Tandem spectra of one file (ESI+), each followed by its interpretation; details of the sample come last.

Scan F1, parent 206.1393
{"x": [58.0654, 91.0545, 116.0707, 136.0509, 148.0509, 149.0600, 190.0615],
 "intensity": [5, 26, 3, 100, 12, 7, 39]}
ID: No annotation. Retention 381 s.

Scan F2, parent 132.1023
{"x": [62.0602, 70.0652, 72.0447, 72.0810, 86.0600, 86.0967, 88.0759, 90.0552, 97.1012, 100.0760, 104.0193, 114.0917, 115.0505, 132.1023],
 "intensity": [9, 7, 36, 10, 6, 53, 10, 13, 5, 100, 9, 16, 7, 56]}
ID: Likely formula C6H13NO2 ([M+H]+, ion C6H14NO2+). Retention 357 s.
Possible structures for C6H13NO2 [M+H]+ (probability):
Leucine, CC(C)CC(N)C(=O)O, p=13%
NAE 4:0, CCCC(=O)NCCO, p=5%
N-(2-hydroxyethyl)-2-methylpropanamide, CC(C)C(=O)NCCO, p=3%
something else, p=79%
Peak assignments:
62.0602 C2H8NO+ (C4H6O lost)
70.0652 C4H8N+ (C2H6O2 lost)
72.0447 C3H6NO+ (C3H8O lost)
72.0810 C4H10N+ (C2H4O2 lost)
86.0600 C4H8NO+ (C2H6O lost)
86.0967 C5H12N+ (CH2O2 lost)
88.0759 C4H10NO+ (C2H4O lost)
90.0552 C3H8NO2+ (C3H6 lost)
100.0760 C5H10NO+ (CH4O lost)
114.0917 C6H12NO+ (H2O lost)
132.1023 C6H14NO2+ (precursor)

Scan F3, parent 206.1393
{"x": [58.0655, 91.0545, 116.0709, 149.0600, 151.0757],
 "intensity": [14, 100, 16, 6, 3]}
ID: Ion formula probably C9H20NO4+. Retention 377 s.
Peak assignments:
58.0655 C3H8N+ (C6H12O4 lost)
91.0545 C7H7+ (C2H13NO4 lost)
116.0709 C5H10NO2+ (C4H10O2 lost)

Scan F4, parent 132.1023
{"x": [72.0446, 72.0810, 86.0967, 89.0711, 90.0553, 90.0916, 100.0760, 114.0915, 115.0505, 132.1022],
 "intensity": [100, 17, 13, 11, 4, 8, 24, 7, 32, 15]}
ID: Likely formula C6H13NO2 ([M+H]+, ion C6H14NO2+). Retention 350 s.
Peak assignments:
72.0446 C3H6NO+ (C3H8O lost)
72.0810 C4H10N+ (C2H4O2 lost)
86.0967 C5H12N+ (CH2O2 lost)
90.0553 C3H8NO2+ (C3H6 lost)
90.0916 C4H12NO+ (C2H2O lost)
100.0760 C5H10NO+ (CH4O lost)
114.0915 C6H12NO+ (H2O lost)
132.1022 C6H14NO2+ (precursor)

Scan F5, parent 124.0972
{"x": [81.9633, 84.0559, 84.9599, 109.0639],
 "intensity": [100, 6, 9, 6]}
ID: Unknown. Retention 367 s.

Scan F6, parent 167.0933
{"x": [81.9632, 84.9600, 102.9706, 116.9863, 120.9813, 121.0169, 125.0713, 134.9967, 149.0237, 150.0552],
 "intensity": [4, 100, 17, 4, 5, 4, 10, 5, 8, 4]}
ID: Not annotated. Retention 356 s.

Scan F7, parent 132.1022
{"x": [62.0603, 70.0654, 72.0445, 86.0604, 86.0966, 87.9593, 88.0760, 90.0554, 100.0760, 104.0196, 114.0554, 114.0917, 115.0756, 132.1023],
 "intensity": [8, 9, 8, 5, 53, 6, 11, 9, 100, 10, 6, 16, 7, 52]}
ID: Likely formula C6H13NO2 ([M+H]+, ion C6H14NO2+). Retention 372 s.
Possible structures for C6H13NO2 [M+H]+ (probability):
Leucine, CC(C)CC(N)C(=O)O, p=13%
NAE 4:0, CCCC(=O)NCCO, p=5%
N-(2-hydroxyethyl)-2-methylpropanamide, CC(C)C(=O)NCCO, p=3%
something else, p=79%
Peak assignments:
62.0603 C2H8NO+ (C4H6O lost)
70.0654 C4H8N+ (C2H6O2 lost)
72.0445 C3H6NO+ (C3H8O lost)
86.0604 C4H8NO+ (C2H6O lost)
86.0966 C5H12N+ (CH2O2 lost)
88.0760 C4H10NO+ (C2H4O lost)
90.0554 C3H8NO2+ (C3H6 lost)
100.0760 C5H10NO+ (CH4O lost)
114.0917 C6H12NO+ (H2O lost)
115.0756 C6H11O2+ (NH3 lost)
132.1023 C6H14NO2+ (precursor)

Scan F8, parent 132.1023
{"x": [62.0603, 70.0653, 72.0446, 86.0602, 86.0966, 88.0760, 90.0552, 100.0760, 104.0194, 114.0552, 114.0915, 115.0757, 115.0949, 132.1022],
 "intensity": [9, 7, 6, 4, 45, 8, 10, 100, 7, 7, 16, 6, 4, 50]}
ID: Likely formula C6H13NO2 ([M+H]+, ion C6H14NO2+). Retention 375 s.
Possible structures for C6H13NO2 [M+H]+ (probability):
Leucine, CC(C)CC(N)C(=O)O, p=13%
NAE 4:0, CCCC(=O)NCCO, p=5%
N-(2-hydroxyethyl)-2-methylpropanamide, CC(C)C(=O)NCCO, p=3%
something else, p=79%
Peak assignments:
62.0603 C2H8NO+ (C4H6O lost)
70.0653 C4H8N+ (C2H6O2 lost)
72.0446 C3H6NO+ (C3H8O lost)
86.0602 C4H8NO+ (C2H6O lost)
86.0966 C5H12N+ (CH2O2 lost)
88.0760 C4H10NO+ (C2H4O lost)
90.0552 C3H8NO2+ (C3H6 lost)
100.0760 C5H10NO+ (CH4O lost)
114.0915 C6H12NO+ (H2O lost)
115.0757 C6H11O2+ (NH3 lost)
132.1022 C6H14NO2+ (precursor)

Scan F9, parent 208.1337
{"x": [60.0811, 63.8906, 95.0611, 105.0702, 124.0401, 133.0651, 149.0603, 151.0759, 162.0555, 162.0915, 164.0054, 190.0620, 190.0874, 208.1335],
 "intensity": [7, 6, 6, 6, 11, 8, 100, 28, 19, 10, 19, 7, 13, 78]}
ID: Ion formula C12H18NO2+; adduct and structure open. Retention 345 s.
Peak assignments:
60.0811 C3H10N+ (C9H8O2 lost)
105.0702 C8H9+ (C4H9NO2 lost)
124.0401 C6H6NO2+ (C6H12 lost)
133.0651 C9H9O+ (C3H9NO lost)
149.0603 C9H9O2+ (C3H9N lost)
151.0759 C9H11O2+ (C3H7N lost)
162.0915 C10H12NO+ (C2H6O lost)
208.1335 C12H18NO2+ (precursor)

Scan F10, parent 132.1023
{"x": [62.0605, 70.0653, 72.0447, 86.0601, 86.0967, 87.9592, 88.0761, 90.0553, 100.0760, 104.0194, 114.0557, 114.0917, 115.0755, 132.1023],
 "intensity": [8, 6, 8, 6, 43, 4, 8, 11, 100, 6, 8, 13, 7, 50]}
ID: Likely formula C6H13NO2 ([M+H]+, ion C6H14NO2+). Retention 379 s.
Possible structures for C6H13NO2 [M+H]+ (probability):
Leucine, CC(C)CC(N)C(=O)O, p=13%
NAE 4:0, CCCC(=O)NCCO, p=5%
N-(2-hydroxyethyl)-2-methylpropanamide, CC(C)C(=O)NCCO, p=3%
something else, p=79%
Peak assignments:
62.0605 C2H8NO+ (C4H6O lost)
70.0653 C4H8N+ (C2H6O2 lost)
72.0447 C3H6NO+ (C3H8O lost)
86.0601 C4H8NO+ (C2H6O lost)
86.0967 C5H12N+ (CH2O2 lost)
88.0761 C4H10NO+ (C2H4O lost)
90.0553 C3H8NO2+ (C3H6 lost)
100.0760 C5H10NO+ (CH4O lost)
114.0917 C6H12NO+ (H2O lost)
115.0755 C6H11O2+ (NH3 lost)
132.1023 C6H14NO2+ (precursor)

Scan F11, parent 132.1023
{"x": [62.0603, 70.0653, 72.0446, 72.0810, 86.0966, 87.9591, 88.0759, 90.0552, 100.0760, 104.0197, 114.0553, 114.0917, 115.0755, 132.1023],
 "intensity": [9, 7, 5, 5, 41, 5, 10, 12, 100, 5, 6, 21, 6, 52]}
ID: Likely formula C6H13NO2 ([M+H]+, ion C6H14NO2+). Retention 390 s.
Possible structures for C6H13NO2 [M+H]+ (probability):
Leucine, CC(C)CC(N)C(=O)O, p=13%
NAE 4:0, CCCC(=O)NCCO, p=5%
N-(2-hydroxyethyl)-2-methylpropanamide, CC(C)C(=O)NCCO, p=3%
something else, p=79%
Peak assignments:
62.0603 C2H8NO+ (C4H6O lost)
70.0653 C4H8N+ (C2H6O2 lost)
72.0446 C3H6NO+ (C3H8O lost)
72.0810 C4H10N+ (C2H4O2 lost)
86.0966 C5H12N+ (CH2O2 lost)
88.0759 C4H10NO+ (C2H4O lost)
90.0552 C3H8NO2+ (C3H6 lost)
100.0760 C5H10NO+ (CH4O lost)
114.0917 C6H12NO+ (H2O lost)
115.0755 C6H11O2+ (NH3 lost)
132.1023 C6H14NO2+ (precursor)

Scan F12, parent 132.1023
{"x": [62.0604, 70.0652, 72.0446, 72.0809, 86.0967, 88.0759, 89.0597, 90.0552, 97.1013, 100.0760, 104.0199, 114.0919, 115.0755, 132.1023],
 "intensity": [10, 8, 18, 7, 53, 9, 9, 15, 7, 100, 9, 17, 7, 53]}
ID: Likely formula C6H13NO2 ([M+H]+, ion C6H14NO2+). Retention 361 s.
Possible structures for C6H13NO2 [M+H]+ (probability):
Leucine, CC(C)CC(N)C(=O)O, p=13%
NAE 4:0, CCCC(=O)NCCO, p=5%
N-(2-hydroxyethyl)-2-methylpropanamide, CC(C)C(=O)NCCO, p=3%
something else, p=79%
Peak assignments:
62.0604 C2H8NO+ (C4H6O lost)
70.0652 C4H8N+ (C2H6O2 lost)
72.0446 C3H6NO+ (C3H8O lost)
72.0809 C4H10N+ (C2H4O2 lost)
86.0967 C5H12N+ (CH2O2 lost)
88.0759 C4H10NO+ (C2H4O lost)
89.0597 C4H9O2+ (C2H5N lost)
90.0552 C3H8NO2+ (C3H6 lost)
100.0760 C5H10NO+ (CH4O lost)
114.0919 C6H12NO+ (H2O lost)
115.0755 C6H11O2+ (NH3 lost)
132.1023 C6H14NO2+ (precursor)

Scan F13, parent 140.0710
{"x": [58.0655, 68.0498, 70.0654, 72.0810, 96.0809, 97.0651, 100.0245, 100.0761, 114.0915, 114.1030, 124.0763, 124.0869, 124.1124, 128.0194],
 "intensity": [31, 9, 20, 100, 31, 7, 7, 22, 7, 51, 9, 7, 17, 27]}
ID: Ion formula C7H10NO2+; adduct and structure open. Retention 348 s.
Peak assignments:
58.0655 C3H8N+ (C4H2O2 lost)
68.0498 C4H6N+ (C3H4O2 lost)
70.0654 C4H8N+ (C3H2O2 lost)
96.0809 C6H10N+ (CO2 lost)
97.0651 C6H9O+ (HNCO lost)

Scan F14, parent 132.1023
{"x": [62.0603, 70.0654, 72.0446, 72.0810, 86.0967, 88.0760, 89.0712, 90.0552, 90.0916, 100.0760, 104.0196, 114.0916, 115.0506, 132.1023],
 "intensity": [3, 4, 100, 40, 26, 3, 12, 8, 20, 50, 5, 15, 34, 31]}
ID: Likely formula C6H13NO2 ([M+H]+, ion C6H14NO2+). Retention 347 s.
Peak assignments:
70.0654 C4H8N+ (C2H6O2 lost)
72.0446 C3H6NO+ (C3H8O lost)
72.0810 C4H10N+ (C2H4O2 lost)
86.0967 C5H12N+ (CH2O2 lost)
90.0552 C3H8NO2+ (C3H6 lost)
90.0916 C4H12NO+ (C2H2O lost)
100.0760 C5H10NO+ (CH4O lost)
114.0916 C6H12NO+ (H2O lost)
132.1023 C6H14NO2+ (precursor)

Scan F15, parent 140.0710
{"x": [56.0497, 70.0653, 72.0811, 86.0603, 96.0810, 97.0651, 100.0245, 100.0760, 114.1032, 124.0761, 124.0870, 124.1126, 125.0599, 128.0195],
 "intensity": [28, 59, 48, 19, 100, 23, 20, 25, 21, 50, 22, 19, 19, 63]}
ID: Ion formula C7H10NO2+; adduct and structure open. Retention 355 s.
Peak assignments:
56.0497 C3H6N+ (C4H4O2 lost)
70.0653 C4H8N+ (C3H2O2 lost)
86.0603 C4H8NO+ (C3H2O lost)
96.0810 C6H10N+ (CO2 lost)
97.0651 C6H9O+ (HNCO lost)

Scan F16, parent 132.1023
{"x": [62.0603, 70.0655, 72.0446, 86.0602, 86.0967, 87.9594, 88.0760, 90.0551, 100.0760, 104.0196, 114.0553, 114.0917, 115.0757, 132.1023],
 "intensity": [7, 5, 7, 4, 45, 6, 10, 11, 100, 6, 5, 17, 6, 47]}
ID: Likely formula C6H13NO2 ([M+H]+, ion C6H14NO2+). Retention 393 s.
Possible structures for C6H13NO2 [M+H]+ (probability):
Leucine, CC(C)CC(N)C(=O)O, p=13%
NAE 4:0, CCCC(=O)NCCO, p=5%
N-(2-hydroxyethyl)-2-methylpropanamide, CC(C)C(=O)NCCO, p=3%
something else, p=79%
Peak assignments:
62.0603 C2H8NO+ (C4H6O lost)
70.0655 C4H8N+ (C2H6O2 lost)
72.0446 C3H6NO+ (C3H8O lost)
86.0602 C4H8NO+ (C2H6O lost)
86.0967 C5H12N+ (CH2O2 lost)
88.0760 C4H10NO+ (C2H4O lost)
90.0551 C3H8NO2+ (C3H6 lost)
100.0760 C5H10NO+ (CH4O lost)
114.0917 C6H12NO+ (H2O lost)
115.0757 C6H11O2+ (NH3 lost)
132.1023 C6H14NO2+ (precursor)

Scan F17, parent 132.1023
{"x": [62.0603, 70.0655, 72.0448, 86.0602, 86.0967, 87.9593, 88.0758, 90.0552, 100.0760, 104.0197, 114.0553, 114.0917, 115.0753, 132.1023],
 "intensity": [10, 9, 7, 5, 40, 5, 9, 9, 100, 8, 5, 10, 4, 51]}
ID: Likely formula C6H13NO2 ([M+H]+, ion C6H14NO2+). Retention 383 s.
Possible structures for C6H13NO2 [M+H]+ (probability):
Leucine, CC(C)CC(N)C(=O)O, p=13%
NAE 4:0, CCCC(=O)NCCO, p=5%
N-(2-hydroxyethyl)-2-methylpropanamide, CC(C)C(=O)NCCO, p=3%
something else, p=79%
Peak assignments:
62.0603 C2H8NO+ (C4H6O lost)
70.0655 C4H8N+ (C2H6O2 lost)
72.0448 C3H6NO+ (C3H8O lost)
86.0602 C4H8NO+ (C2H6O lost)
86.0967 C5H12N+ (CH2O2 lost)
88.0758 C4H10NO+ (C2H4O lost)
90.0552 C3H8NO2+ (C3H6 lost)
100.0760 C5H10NO+ (CH4O lost)
114.0917 C6H12NO+ (H2O lost)
115.0753 C6H11O2+ (NH3 lost)
132.1023 C6H14NO2+ (precursor)

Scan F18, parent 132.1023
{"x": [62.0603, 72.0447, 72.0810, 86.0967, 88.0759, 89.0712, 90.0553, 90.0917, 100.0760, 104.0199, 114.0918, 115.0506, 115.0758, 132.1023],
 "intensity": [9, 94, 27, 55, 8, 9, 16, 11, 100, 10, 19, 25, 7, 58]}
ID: Likely formula C6H13NO2 ([M+H]+, ion C6H14NO2+). Retention 354 s.
Peak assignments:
62.0603 C2H8NO+ (C4H6O lost)
72.0447 C3H6NO+ (C3H8O lost)
72.0810 C4H10N+ (C2H4O2 lost)
86.0967 C5H12N+ (CH2O2 lost)
88.0759 C4H10NO+ (C2H4O lost)
90.0553 C3H8NO2+ (C3H6 lost)
90.0917 C4H12NO+ (C2H2O lost)
100.0760 C5H10NO+ (CH4O lost)
114.0918 C6H12NO+ (H2O lost)
115.0758 C6H11O2+ (NH3 lost)
132.1023 C6H14NO2+ (precursor)

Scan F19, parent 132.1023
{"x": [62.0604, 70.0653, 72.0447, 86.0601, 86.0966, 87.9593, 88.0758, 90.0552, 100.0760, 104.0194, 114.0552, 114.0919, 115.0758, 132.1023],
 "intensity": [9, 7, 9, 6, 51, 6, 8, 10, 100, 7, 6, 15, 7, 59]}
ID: Likely formula C6H13NO2 ([M+H]+, ion C6H14NO2+). Retention 368 s.
Possible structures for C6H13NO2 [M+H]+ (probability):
Leucine, CC(C)CC(N)C(=O)O, p=13%
NAE 4:0, CCCC(=O)NCCO, p=5%
N-(2-hydroxyethyl)-2-methylpropanamide, CC(C)C(=O)NCCO, p=3%
something else, p=79%
Peak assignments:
62.0604 C2H8NO+ (C4H6O lost)
70.0653 C4H8N+ (C2H6O2 lost)
72.0447 C3H6NO+ (C3H8O lost)
86.0601 C4H8NO+ (C2H6O lost)
86.0966 C5H12N+ (CH2O2 lost)
88.0758 C4H10NO+ (C2H4O lost)
90.0552 C3H8NO2+ (C3H6 lost)
100.0760 C5H10NO+ (CH4O lost)
114.0919 C6H12NO+ (H2O lost)
115.0758 C6H11O2+ (NH3 lost)
132.1023 C6H14NO2+ (precursor)

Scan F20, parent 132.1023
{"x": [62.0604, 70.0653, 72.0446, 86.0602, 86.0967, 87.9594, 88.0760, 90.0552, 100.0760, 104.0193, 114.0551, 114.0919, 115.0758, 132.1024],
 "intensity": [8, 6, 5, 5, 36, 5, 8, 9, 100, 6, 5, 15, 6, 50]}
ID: Likely formula C6H13NO2 ([M+H]+, ion C6H14NO2+). Retention 386 s.
Possible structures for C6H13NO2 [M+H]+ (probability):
Leucine, CC(C)CC(N)C(=O)O, p=13%
NAE 4:0, CCCC(=O)NCCO, p=5%
N-(2-hydroxyethyl)-2-methylpropanamide, CC(C)C(=O)NCCO, p=3%
something else, p=79%
Peak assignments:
62.0604 C2H8NO+ (C4H6O lost)
70.0653 C4H8N+ (C2H6O2 lost)
72.0446 C3H6NO+ (C3H8O lost)
86.0602 C4H8NO+ (C2H6O lost)
86.0967 C5H12N+ (CH2O2 lost)
88.0760 C4H10NO+ (C2H4O lost)
90.0552 C3H8NO2+ (C3H6 lost)
100.0760 C5H10NO+ (CH4O lost)
114.0919 C6H12NO+ (H2O lost)
115.0758 C6H11O2+ (NH3 lost)
132.1024 C6H14NO2+ (precursor)

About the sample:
Instrument: Q Exactive
Preparation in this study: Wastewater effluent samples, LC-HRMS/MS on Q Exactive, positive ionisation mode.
Method: positive mode LC-MS/MS Q Exactive
Material: wastewater effluent
Title: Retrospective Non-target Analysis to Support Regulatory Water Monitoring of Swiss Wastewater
